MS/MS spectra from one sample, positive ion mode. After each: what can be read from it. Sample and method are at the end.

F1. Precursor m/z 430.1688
**large (over 15%)** 395.1318 [C19H23O9+ (H2O + NH3 lost)],99.0436 [C5H7O2+],349.1260 [C18H21O7+ (CH7NO3 lost)],377.1213 [C19H21O8+ (2 H2O + NH3 lost)],331.1157 [C18H19O6+ (CH9NO4 lost)],367.1390,413.1402,303.1208 [C17H19O5+],217.0848 [C13H13O3+],335.1116 [C17H19O7+ (C2H9NO3 lost)],289.1052 [C16H17O5+],215.1063 [C14H15O2+],229.0849 [C14H13O3+],359.1489,377.1599,219.1010 [C13H15O3+],201.0897 [C13H13O2+],395.1709
Annotation: C19H28NO10+; most likely C19H24O10 as [M+NH4]+. No structure assigned. Retention 240 s.

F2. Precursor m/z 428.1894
**large (over 15%)** 393.1526 [C20H25O8+ (H2O + NH3 lost)],375.1411 [C20H23O7+ (2 H2O + NH3 lost)],347.1482 [C19H23O6+ (CH7NO3 lost)],411.1668,365.1579 [C19H25O7+ (CH5NO2 lost)],301.1422 [C18H21O4+],333.1317 [C18H21O6+ (C2H9NO3 lost)],287.1259 [C17H19O4+],315.1211 [C18H19O5+],329.1369 [C19H21O5+ (CH9NO4 lost)],375.1808,305.1358,319.1524 [C18H23O5+],231.1008 [C14H15O3+],241.1214,393.1897,217.0851 [C13H13O3+],273.1104
Annotation: C20H30NO9+; most likely C20H26O9 as [M+NH4]+. No structure assigned. Retention 317 s.

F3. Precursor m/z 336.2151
**large (over 15%)** 336.2154 [precursor]
**small (up to 15%)** 276.1942 [C17H26NO2+ (C2H4O2 lost)],301.1779 [C19H25O3+ (H2O + NH3 lost)],273.1835 [C18H25O2+ (CH5NO2 lost)],189.0894 [C12H13O2+],245.1518 [C16H21O2+ (C3H9NO2 lost)],175.0749 [C11H11O2+],318.1338,258.1840 [C17H24NO+ (C2H6O3 lost)],318.1686,245.1888 [C17H25O+ (C2H5NO3 lost)],283.1681 [C19H23O2+ (2 H2O + NH3 lost)]
Annotation: The ion is C19H30NO4+. Retention 276 s.

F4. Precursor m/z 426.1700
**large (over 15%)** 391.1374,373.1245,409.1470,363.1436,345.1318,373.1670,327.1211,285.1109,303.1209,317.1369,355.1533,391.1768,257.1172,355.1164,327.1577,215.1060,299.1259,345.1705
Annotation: No annotation. Retention 257 s.

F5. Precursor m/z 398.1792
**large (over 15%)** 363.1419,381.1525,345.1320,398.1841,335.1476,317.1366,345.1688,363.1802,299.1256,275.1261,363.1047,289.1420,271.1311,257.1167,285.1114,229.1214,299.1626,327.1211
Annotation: Unassigned. Retention 299 s.

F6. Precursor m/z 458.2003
**large (over 15%)** 127.0748 [C7H11O2+],423.1668,405.1513 [C21H25O8+ (2 H2O + NH3 lost)],114.0910,377.1584 [C20H25O7+ (CH7NO3 lost)],345.1318 [C19H21O6+],359.1476 [C20H23O6+ (CH9NO4 lost)],423.1189,363.1420 [C19H23O7+ (C2H9NO3 lost)],387.1407,161.0955 [C11H13O+],177.0899 [C11H13O2+],395.1689 [C20H27O8+ (CH5NO2 lost)],405.1920,313.1408,395.1296,441.1748 [C21H29O10+ (NH3 lost)],273.1103
Annotation: The ion is C21H32NO10+. Retention 308 s.

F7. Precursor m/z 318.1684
**large (over 15%)** 272.1632 [C17H22NO2+ (CH2O2 lost)],318.1687 [precursor],300.1577 [C18H22NO3+ (H2O lost)],254.1529 [C17H20NO+ (CH2O2 + H2O lost)]
**small (up to 15%)** 226.1578 [C16H20N+ (C2H4O4 lost)],212.1419 [C15H18N+]
Annotation: The ion is C18H24NO4+. Retention 314 s.

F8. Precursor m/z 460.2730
**large (over 15%)** 117.0541 [C5H9O3+],89.0594 [C4H9O2+],133.0853 [C6H13O3+]
**small (up to 15%)** 161.0803 [C7H13O4+],177.1117 [C8H17O4+],443.2477 [C19H39O11+ (NH3 lost)],407.1242,425.1359,379.1370
Annotation: C19H42NO11+; most likely C19H38O11 as [M+NH4]+. No structure assigned. Retention 274 s.
Structure candidates for C19H38O11 [M+NH4]+, most likely first: COC(=O)COCCOCCOCCOCCOCCOCCOCCOCCO: 0.23; O=C(O)CCOCCOCCOCCOCCOCCOCCOCCOCCO: 0.07; none of these: 0.70

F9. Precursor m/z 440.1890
**large (over 15%)** 405.1527 [C21H25O8+ (H2O + NH3 lost)],359.1477 [C20H23O6+ (CH7NO3 lost)],387.1424 [C21H23O7+ (2 H2O + NH3 lost)],423.1669,377.1611,341.1373 [C20H21O5+ (CH9NO4 lost)],345.1328 [C19H21O6+ (C2H9NO3 lost)],299.1258 [C18H19O4+],313.1415 [C19H21O4+],359.1097 [C19H19O7+ (C2H11NO2 lost)],405.1123,317.1373 [C18H21O5+],331.1535 [C19H23O5+],423.1215,387.1806,405.1926,327.1207 [C19H19O5+],257.1160 [C16H17O3+]
Annotation: C21H30NO9+; most likely C21H26O9 as [M+NH4]+. No structure assigned. Retention 285 s.

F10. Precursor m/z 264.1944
**large (over 15%)** 264.1945 [precursor],91.0538 [C7H7+],172.1325 [C9H18NO2+ (C7H8 lost)]
**small (up to 15%)** 129.0904 [C7H13O2+]
Annotation: C16H26NO2+; most likely C16H26NO2 as [M]+. No structure assigned. Retention 288 s.
Structure candidates, most likely first: COC(=O)CCCCC[N+](C)(C)Cc1ccccc1 as [M]+ (in silico): 0.21; methyl 6-[benzyl(ethyl)amino]hexanoate, CCN(CCCCCC(=O)OC)Cc1ccccc1 as [M+H]+: 0.09; none of these: 0.70

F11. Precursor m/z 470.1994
**large (over 15%)** 435.1620 [C22H27O9+ (H2O + NH3 lost)],389.1566 [C21H25O7+ (CH7NO3 lost)],417.1469,407.1740,343.1531 [C20H23O5+],175.0747 [C11H11O2+],399.1408 [C22H23O7+ (H9NO3 lost)],375.1425 [C20H23O7+ (C2H9NO3 lost)],453.1767,399.1802,123.0799 [C8H11O+],329.1365 [C19H21O5+],257.1163 [C16H17O3+],357.1317 [C20H21O6+],371.1467 [C21H23O6+ (CH9NO4 lost)],205.0852 [C12H13O3+],287.1264 [C17H19O4+],407.1265
Annotation: C22H32NO10+; most likely C22H28O10 as [M+NH4]+. No structure assigned. Retention 325 s.

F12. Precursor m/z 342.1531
**large (over 15%)** 325.1269 [C16H21O7+ (NH3 lost)],253.1057 [C13H17O5+ (C3H7NO2 lost)],279.1213 [C15H19O5+ (CH5NO2 lost)],342.1538 [precursor],205.0853 [C12H13O3+],219.1004 [C13H15O3+],147.1159 [C11H15+],191.1056 [C12H15O2+]
**small (up to 15%)** 189.1268 [C13H17O+],121.1006 [C9H13+],235.1318 [C14H19O3+],207.1005 [C12H15O3+],307.1512,163.1109 [C11H15O+],307.1163 [C16H19O6+ (H2O + NH3 lost)],161.0950 [C11H13O+],233.1163 [C14H17O3+],175.1107 [C12H15O+]
Annotation: C16H24NO7+; most likely C16H20O7 as [M+NH4]+. No structure assigned. Retention 342 s.

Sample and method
Source given for the study: environmental samples
Acquired on: Q Exactive
Study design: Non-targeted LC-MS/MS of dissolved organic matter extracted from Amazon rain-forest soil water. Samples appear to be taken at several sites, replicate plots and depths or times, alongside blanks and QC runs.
Setting: Amazon rain-forest soil
Extract: solid phase extraction (PPL), methanol
Material: soil dissolved organic matter
Method: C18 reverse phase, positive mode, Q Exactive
Study: Soil DOM
